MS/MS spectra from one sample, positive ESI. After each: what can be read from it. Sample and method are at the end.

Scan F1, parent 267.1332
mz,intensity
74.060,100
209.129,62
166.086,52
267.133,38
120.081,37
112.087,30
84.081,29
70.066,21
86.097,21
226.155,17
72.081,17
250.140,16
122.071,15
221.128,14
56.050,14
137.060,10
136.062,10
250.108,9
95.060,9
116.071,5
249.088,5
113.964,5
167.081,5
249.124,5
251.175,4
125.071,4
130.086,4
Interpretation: C13H18N2O4, [M+H]+: H-Thr-Phe-OH or an isomer (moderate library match). C(=O)(NC(Cc1ccccc1)C(=O)O)C(N)C(C)O. Belongs to Organic acids and derivatives > Carboxylic acids and derivatives. Retention time: 1.1 min.
Peak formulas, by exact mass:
56.050 C3H6N+
70.066 C4H8N+
72.081 C4H10N+
74.060 C3H8NO+
84.081 C5H10N+
86.097 C5H12N+
116.071 C5H10NO2+
120.081 C8H10N+
130.086 C6H12NO2+
137.060 C8H9O2+
166.086 C9H12NO2+
221.128 C12H17N2O2+
249.124 C13H17N2O3+
267.133 C13H19N2O4+ (precursor)

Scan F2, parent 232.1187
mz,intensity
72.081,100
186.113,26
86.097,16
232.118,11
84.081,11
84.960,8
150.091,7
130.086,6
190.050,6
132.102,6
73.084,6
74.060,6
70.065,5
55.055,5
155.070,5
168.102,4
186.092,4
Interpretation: Likely formula C10H17NO5 ([M+H]+, ion C10H18NO5+). Likely class: Carboxylic acids and derivatives. (p = 0.94). Retention time: 1.1 min.
Peak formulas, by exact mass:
55.055 C4H7+
70.065 C4H8N+
72.081 C4H10N+
74.060 C3H8NO+
84.081 C5H10N+
86.097 C5H12N+
130.086 C6H12NO2+
132.102 C6H14NO2+
150.091 C9H12NO+
155.070 C8H11O3+
168.102 C9H14NO2+
186.113 C9H16NO3+
232.118 C10H18NO5+ (precursor)

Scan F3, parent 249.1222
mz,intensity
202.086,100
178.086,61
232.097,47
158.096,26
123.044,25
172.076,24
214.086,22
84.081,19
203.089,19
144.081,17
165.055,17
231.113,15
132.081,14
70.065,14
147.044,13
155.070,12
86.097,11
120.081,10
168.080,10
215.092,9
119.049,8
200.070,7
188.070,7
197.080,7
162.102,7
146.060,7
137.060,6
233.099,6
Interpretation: Composition C13H17N2O3+; not identified further. (p = 0.99). Retention time: 1.1 min.
Peak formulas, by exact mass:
70.065 C4H8N+
84.081 C5H10N+
86.097 C5H12N+
119.049 C8H7O+
120.081 C8H10N+
123.044 C7H7O2+
132.081 C9H10N+
137.060 C8H9O2+
144.081 C10H10N+
146.060 C9H8NO+
147.044 C9H7O2+
155.070 C8H11O3+
158.096 C11H12N+
165.055 C9H9O3+
168.080 C12H10N+
172.076 C11H10NO+
178.086 C10H12NO2+
188.070 C11H10NO2+
200.070 C12H10NO2+
202.086 C12H12NO2+
214.086 C13H12NO2+
231.113 C13H15N2O2+
232.097 C13H14NO3+

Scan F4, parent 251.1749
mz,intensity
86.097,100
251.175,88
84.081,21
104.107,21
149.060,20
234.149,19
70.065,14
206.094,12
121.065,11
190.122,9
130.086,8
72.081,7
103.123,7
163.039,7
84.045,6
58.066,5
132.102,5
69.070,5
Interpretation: Likely formula C14H22N2O2 ([M+H]+, ion C14H23N2O2+). (p = 0.72). Retention time: 1.2 min.
Peak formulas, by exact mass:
58.066 C3H8N+
69.070 C5H9+
70.065 C4H8N+
72.081 C4H10N+
84.045 C4H6NO+
84.081 C5H10N+
86.097 C5H12N+
103.123 C5H15N2+
104.107 C5H14NO+
121.065 C8H9O+
130.086 C6H12NO2+
132.102 C6H14NO2+
149.060 C9H9O2+
190.122 C12H16NO+
234.149 C14H20NO2+
251.175 C14H23N2O2+ (precursor)
Chance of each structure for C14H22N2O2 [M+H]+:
NCCCCCNC(=O)CCc1ccccc1O (in silico) (0.06)
NCCCCCNC(=O)CCc1ccc(O)cc1 (in silico) (0.05)
other (0.89)

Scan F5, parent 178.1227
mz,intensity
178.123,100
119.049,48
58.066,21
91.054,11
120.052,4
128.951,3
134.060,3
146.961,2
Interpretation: Composition C11H16NO+; not identified further. Likely class: Benzene and substituted derivatives. (p = 1.00). Retention time: 1.3 min.
Peak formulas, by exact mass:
58.066 C3H8N+
91.054 C7H7+
119.049 C8H7O+
134.060 C8H8NO+
178.123 C11H16NO+ (precursor)
Chance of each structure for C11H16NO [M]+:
(3-formylphenyl)methyl-trimethylazanium, C[N+](C)(C)Cc1cccc(C=O)c1 (0.34)
(2-formylphenyl)methyl-trimethylazanium, C[N+](C)(C)Cc1ccccc1C=O (0.27)
trimethyl(phenacyl)azanium, C[N+](C)(C)CC(=O)c1ccccc1 (0.16)
(4-formylphenyl)methyl-trimethylazanium, C[N+](C)(C)Cc1ccc(C=O)cc1 (0.04)
other (0.19)

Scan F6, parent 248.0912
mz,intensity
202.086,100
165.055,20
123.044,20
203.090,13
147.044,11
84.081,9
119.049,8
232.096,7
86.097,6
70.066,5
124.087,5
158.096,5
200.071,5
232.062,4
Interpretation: Likely formula C13H13NO4 ([M+H]+, ion C13H14NO4+). (p = 0.84). Retention time: 1.3 min.
Peak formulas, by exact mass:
70.066 C4H8N+
84.081 C5H10N+
119.049 C8H7O+
123.044 C7H7O2+
147.044 C9H7O2+
158.096 C11H12N+
165.055 C9H9O3+
200.071 C12H10NO2+
202.086 C12H12NO2+
232.062 C12H10NO4+
Chance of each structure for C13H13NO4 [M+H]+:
2-(but-2-ynoylamino)-3-(4-hydroxyphenyl)propanoic acid, CC#CC(=O)NC(Cc1ccc(O)cc1)C(=O)O (0.40)
other (0.60)

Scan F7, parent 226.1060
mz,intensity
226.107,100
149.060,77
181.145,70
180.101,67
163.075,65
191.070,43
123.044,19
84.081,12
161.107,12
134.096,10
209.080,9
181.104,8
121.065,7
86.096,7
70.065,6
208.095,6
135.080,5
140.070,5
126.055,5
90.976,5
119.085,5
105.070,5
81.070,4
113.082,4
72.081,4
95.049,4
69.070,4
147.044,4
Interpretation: Composition C11H16NO4+; not identified further. (p = 1.00). Retention time: 1.3 min.
Peak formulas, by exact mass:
69.070 C5H9+
70.065 C4H8N+
72.081 C4H10N+
81.070 C6H9+
84.081 C5H10N+
86.096 C5H12N+
95.049 C6H7O+
105.070 C8H9+
119.085 C9H11+
121.065 C8H9O+
123.044 C7H7O2+
126.055 C6H8NO2+
134.096 C9H12N+
135.080 C9H11O+
140.070 C7H10NO2+
147.044 C9H7O2+
149.060 C9H9O2+
163.075 C10H11O2+
180.101 C10H14NO2+
191.070 C11H11O3+
209.080 C11H13O4+
226.107 C11H16NO4+ (precursor)

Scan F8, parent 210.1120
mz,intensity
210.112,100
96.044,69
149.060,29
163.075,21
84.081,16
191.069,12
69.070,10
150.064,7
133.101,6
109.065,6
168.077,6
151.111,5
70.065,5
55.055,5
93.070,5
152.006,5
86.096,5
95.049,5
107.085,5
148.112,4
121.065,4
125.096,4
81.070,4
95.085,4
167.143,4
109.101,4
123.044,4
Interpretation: Composition C11H16NO3+; not identified further. (p = 0.99). Retention time: 1.3 min.
Peak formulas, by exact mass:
55.055 C4H7+
69.070 C5H9+
70.065 C4H8N+
81.070 C6H9+
84.081 C5H10N+
86.096 C5H12N+
93.070 C7H9+
95.049 C6H7O+
95.085 C7H11+
96.044 C5H6NO+
107.085 C8H11+
109.065 C7H9O+
109.101 C8H13+
121.065 C8H9O+
123.044 C7H7O2+
125.096 C8H13O+
148.112 C10H14N+
149.060 C9H9O2+
151.111 C10H15O+
163.075 C10H11O2+
210.112 C11H16NO3+ (precursor)

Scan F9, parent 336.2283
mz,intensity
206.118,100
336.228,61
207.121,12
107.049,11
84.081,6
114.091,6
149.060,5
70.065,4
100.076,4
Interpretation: Likely formula C18H29N3O3 ([M+H]+, ion C18H30N3O3+). Likely class: Phenols. (p = 0.97). Retention time: 1.3 min.
Peak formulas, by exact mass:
70.065 C4H8N+
84.081 C5H10N+
100.076 C5H10NO+
107.049 C7H7O+
114.091 C6H12NO+
149.060 C9H9O2+
206.118 C12H16NO2+
336.228 C18H30N3O3+ (precursor)
Chance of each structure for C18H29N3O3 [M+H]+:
CC(=O)NCCCCNCCCNC(=O)CCc1ccc(O)cc1 (in silico) (0.22)
other (0.78)

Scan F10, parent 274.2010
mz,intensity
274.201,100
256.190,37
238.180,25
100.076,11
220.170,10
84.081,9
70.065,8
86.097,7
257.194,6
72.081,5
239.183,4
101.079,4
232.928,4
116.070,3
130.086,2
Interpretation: Likely formula C14H27NO4 ([M+H]+, ion C14H28NO4+). (p = 0.85). Retention time: 1.3 min.
Peak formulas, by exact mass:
70.065 C4H8N+
72.081 C4H10N+
84.081 C5H10N+
86.097 C5H12N+
100.076 C5H10NO+
116.070 C5H10NO2+
130.086 C6H12NO2+
220.170 C14H22NO+
238.180 C14H24NO2+
256.190 C14H26NO3+
274.201 C14H28NO4+ (precursor)

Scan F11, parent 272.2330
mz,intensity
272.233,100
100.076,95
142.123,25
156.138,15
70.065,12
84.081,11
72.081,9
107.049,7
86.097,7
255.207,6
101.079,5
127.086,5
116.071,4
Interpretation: Likely formula C14H29N3O2 ([M+H]+, ion C14H30N3O2+). (p = 0.88). Retention time: 1.3 min.
Peak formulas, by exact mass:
70.065 C4H8N+
72.081 C4H10N+
84.081 C5H10N+
86.097 C5H12N+
100.076 C5H10NO+
107.049 C7H7O+
116.071 C5H10NO2+
127.086 C6H11N2O+
142.123 C8H16NO+
156.138 C9H18NO+
255.207 C14H27N2O2+
272.233 C14H30N3O2+ (precursor)

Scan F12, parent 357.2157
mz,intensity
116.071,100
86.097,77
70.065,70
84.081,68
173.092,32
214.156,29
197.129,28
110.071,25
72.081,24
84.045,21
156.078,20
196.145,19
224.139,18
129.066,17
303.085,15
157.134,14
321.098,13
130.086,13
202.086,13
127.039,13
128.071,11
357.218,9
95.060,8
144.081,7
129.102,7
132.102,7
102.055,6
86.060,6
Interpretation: Likely formula C16H28N4O5 ([M+H]+, ion C16H29N4O5+). Likely class: Carboxylic acids and derivatives. (p = 0.95). Retention time: 1.3 min.
Peak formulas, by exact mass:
70.065 C4H8N+
72.081 C4H10N+
84.045 C4H6NO+
84.081 C5H10N+
86.060 C4H8NO+
86.097 C5H12N+
95.060 C5H7N2+
102.055 C4H8NO2+
110.071 C5H8N3+
116.071 C5H10NO2+
127.039 C6H7O3+
128.071 C6H10NO2+
129.066 C5H9N2O2+
129.102 C6H13N2O+
130.086 C6H12NO2+
132.102 C6H14NO2+
144.081 C10H10N+
157.134 C8H17N2O+
173.092 C7H13N2O3+
196.145 C10H18N3O+
197.129 C10H17N2O2+
214.156 C10H20N3O2+
224.139 C11H18N3O2+
Chance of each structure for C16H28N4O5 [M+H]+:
Gln-Ile-Pro, CCC(C)C(NC(=O)C(N)CCC(N)=O)C(=O)N1CCCC1C(=O)O (0.14)
Gln-Leu-Pro, CC(C)CC(NC(=O)C(N)CCC(N)=O)C(=O)N1CCCC1C(=O)O (0.08)
other (0.78)

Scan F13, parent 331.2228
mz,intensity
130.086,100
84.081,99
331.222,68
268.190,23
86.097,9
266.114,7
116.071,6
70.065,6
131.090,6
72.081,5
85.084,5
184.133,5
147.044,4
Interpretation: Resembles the [M+H]+ spectrum of Lys-C8:0 (CCCCCCCC(=O)NC(CCCCN)C(=O)O, m/z 273.2173); the precursor differs by +C2H2O2. (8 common, 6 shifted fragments) Formula C16H30N2O5, [M+H]+. The link is tentative. Retention time: 1.3 min.
Peak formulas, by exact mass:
70.065 C4H8N+
72.081 C4H10N+
84.081 C5H10N+
86.097 C5H12N+
116.071 C5H10NO2+
130.086 C6H12NO2+
184.133 C10H18NO2+
268.190 C15H26NO3+
331.222 C16H31N2O5+ (precursor)

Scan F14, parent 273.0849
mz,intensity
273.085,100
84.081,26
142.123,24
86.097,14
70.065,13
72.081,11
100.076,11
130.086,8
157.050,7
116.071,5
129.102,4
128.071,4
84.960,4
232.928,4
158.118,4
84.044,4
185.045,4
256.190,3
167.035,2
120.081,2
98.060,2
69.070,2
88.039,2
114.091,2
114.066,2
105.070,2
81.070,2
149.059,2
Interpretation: Composition C12H14N2NaO4+; not identified further. This ion alone may not settle the call. (p = 0.94). Retention time: 1.4 min.
Peak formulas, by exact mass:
69.070 C5H9+
70.065 C4H8N+
72.081 C4H10N+
81.070 C6H9+
84.044 C4H6NO+
84.081 C5H10N+
88.039 C3H6NO2+
98.060 C5H8NO+
100.076 C5H10NO+
105.070 C8H9+
114.091 C6H12NO+
116.071 C5H10NO2+
120.081 C8H10N+
128.071 C6H10NO2+
130.086 C6H12NO2+
149.059 C9H9O2+
157.050 C7H9O4+
167.035 C8H7O4+
185.045 C9H8NNaO2+•
273.085 C12H14N2NaO4+ (precursor)

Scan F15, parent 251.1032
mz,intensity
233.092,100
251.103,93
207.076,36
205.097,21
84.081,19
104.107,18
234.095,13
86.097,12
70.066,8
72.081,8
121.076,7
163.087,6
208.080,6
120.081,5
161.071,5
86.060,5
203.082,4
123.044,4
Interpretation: Composition C12H15N2O4+; not identified further. (p = 0.96). Retention time: 1.4 min.
Peak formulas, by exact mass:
70.066 C4H8N+
72.081 C4H10N+
84.081 C5H10N+
86.060 C4H8NO+
120.081 C8H10N+
121.076 C7H9N2+
123.044 C7H7O2+
161.071 C9H9N2O+
163.087 C9H11N2O+
203.082 C11H11N2O2+
205.097 C11H13N2O2+
207.076 C10H11N2O3+
233.092 C12H13N2O3+
251.103 C12H15N2O4+ (precursor)

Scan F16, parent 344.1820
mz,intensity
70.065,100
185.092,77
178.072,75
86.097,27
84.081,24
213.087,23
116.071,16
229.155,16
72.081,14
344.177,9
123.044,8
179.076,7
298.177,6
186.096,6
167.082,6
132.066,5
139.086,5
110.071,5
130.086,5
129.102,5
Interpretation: Likely formula C15H25N3O6 ([M+H]+, ion C15H26N3O6+). (p = 0.95). Retention time: 1.4 min.
Peak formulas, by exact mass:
70.065 C4H8N+
72.081 C4H10N+
84.081 C5H10N+
86.097 C5H12N+
110.071 C5H8N3+
116.071 C5H10NO2+
123.044 C7H7O2+
129.102 C6H13N2O+
130.086 C6H12NO2+
132.066 C5H10NO3+
139.086 C7H11N2O+
167.082 C8H11N2O2+
185.092 C8H13N2O3+
213.087 C9H13N2O4+
229.155 C11H21N2O3+
298.177 C14H24N3O4+
Chance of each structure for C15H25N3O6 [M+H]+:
Asp-Pro-Ile, CCC(C)C(NC(=O)C1CCCN1C(=O)C(N)CC(=O)O)C(=O)O (0.10)
other (0.90)

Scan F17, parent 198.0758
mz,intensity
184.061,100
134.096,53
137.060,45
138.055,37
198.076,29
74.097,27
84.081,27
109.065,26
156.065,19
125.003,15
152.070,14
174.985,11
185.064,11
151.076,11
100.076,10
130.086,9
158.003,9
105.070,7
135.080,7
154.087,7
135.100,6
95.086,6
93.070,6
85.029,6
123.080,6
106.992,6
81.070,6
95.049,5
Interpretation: Likely formula C9H11NO4 ([M+H]+, ion C9H12NO4+). (p = 0.96). Retention time: 1.4 min.
Peak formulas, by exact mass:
81.070 C6H9+
84.081 C5H10N+
85.029 C4H5O2+
93.070 C7H9+
95.049 C6H7O+
95.086 C7H11+
100.076 C5H10NO+
105.070 C8H9+
109.065 C7H9O+
123.080 C8H11O+
137.060 C8H9O2+
138.055 C7H8NO2+
152.070 C8H10NO2+
156.065 C7H10NO3+
184.061 C8H10NO4+
198.076 C9H12NO4+ (precursor)

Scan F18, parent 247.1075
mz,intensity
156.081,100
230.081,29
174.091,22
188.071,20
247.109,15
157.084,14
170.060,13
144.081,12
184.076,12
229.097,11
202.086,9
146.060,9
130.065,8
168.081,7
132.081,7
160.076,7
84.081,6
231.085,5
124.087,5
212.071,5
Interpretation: Likely formula C13H14N2O3 ([M+H]+, ion C13H15N2O3+). (p = 0.95). Retention time: 1.4 min.
Peak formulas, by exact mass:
84.081 C5H10N+
130.065 C9H8N+
132.081 C9H10N+
144.081 C10H10N+
146.060 C9H8NO+
156.081 C11H10N+
160.076 C10H10NO+
168.081 C12H10N+
170.060 C11H8NO+
174.091 C11H12NO+
184.076 C12H10NO+
188.071 C11H10NO2+
202.086 C12H12NO2+
212.071 C13H10NO2+
229.097 C13H13N2O2+
230.081 C13H12NO3+
247.109 C13H15N2O3+ (precursor)
Chance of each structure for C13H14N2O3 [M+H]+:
O=C(O)C1Cc2c([nH]c3ccccc23)C(CO)N1 (0.43)
2-amino-5-(1H-indol-3-yl)-4-oxopentanoic acid, NC(CC(=O)Cc1c[nH]c2ccccc12)C(=O)O (0.04)
other (0.53)

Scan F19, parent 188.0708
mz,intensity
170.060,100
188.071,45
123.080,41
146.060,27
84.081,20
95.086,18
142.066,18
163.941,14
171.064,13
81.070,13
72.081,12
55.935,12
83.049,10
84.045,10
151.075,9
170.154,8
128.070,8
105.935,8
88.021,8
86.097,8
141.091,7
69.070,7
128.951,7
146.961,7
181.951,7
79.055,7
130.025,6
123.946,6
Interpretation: Composition C11H10NO2+; not identified further. May be an in-source fragment. (p = 1.00). Retention time: 1.5 min.
Peak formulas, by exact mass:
79.055 C6H7+
83.049 C5H7O+
84.045 C4H6NO+
142.066 C10H8N+
146.060 C9H8NO+
170.060 C11H8NO+
188.071 C11H10NO2+ (precursor)

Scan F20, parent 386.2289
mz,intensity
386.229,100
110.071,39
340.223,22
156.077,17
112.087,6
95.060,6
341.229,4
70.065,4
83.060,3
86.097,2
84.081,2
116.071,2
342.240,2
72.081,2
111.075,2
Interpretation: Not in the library, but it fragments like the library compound (CCCCCC(C)NC(Cc1cnc[nH]1)C(=O)O) offset by +132.0423 = +C5H8O4. 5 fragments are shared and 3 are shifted. Ion C18H32N3O6+, neutral C18H31N3O6. The link is tentative. Retention time: 1.6 min.
Peak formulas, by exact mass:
83.060 C4H7N2+
95.060 C5H7N2+
110.071 C5H8N3+
112.087 C5H10N3+
156.077 C6H10N3O2+
340.223 C17H30N3O4+
342.240 C17H32N3O4+
386.229 C18H32N3O6+ (precursor)

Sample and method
Sample origin: Mus musculus
Instrument: Q Exactive
Preparation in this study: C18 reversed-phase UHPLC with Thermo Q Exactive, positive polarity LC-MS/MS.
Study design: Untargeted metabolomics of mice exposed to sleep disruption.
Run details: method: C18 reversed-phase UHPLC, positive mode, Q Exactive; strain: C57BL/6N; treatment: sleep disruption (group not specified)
Study: ONR MouseStudy
